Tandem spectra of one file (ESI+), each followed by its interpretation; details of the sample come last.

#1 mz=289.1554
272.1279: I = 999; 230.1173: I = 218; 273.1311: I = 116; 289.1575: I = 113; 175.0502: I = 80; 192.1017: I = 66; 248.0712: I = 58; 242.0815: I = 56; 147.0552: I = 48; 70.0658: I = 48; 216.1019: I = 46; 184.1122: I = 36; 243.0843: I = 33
Likely formula C16H20N2O3 ([M+H]+, ion C16H21N2O3+). Observed at 321 s.
Assigned peaks: 70.0658 C4H8N+; 147.0552 C8H7N2O+; 175.0502 C9H7N2O2+; 192.1017 C11H14NO2+ (C5H7NO lost); 216.1019 C13H14NO2+ (C3H7NO lost); 230.1173 C14H16NO2+ (C2H5NO lost); 272.1279 C16H18NO3+ (NH3 lost); 289.1575 C16H21N2O3+ precursor

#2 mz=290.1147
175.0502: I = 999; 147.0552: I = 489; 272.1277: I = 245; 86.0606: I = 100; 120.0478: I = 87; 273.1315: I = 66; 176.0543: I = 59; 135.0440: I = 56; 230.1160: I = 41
Unknown. Observed at 325 s.

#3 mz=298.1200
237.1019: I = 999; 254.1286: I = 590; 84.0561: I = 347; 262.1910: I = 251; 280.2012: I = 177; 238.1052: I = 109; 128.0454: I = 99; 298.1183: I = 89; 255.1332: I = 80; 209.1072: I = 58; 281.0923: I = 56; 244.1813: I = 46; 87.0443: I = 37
The ion is C16H16N3O3+. Observed at 325 s.
Assigned peaks: 84.0561 C3H6N3+; 128.0454 C4H6N3O2+; 209.1072 C14H13N2+ (C2H3NO3 lost); 237.1019 C15H13N2O+ (CH3NO2 lost); 254.1286 C15H16N3O+ (CO2 lost); 281.0923 C16H13N2O3+ (NH3 lost); 298.1183 C16H16N3O3+ precursor

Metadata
Listed for the study as a whole: Maribacter ulvicola strain DSM 15366, Algoriphagus sp. PR1, Zobellia uliginosa, Labrenzia sp. 011
Extract: SPE with methanol steps (20, 50, 100%)
Medium: marine broth
Project: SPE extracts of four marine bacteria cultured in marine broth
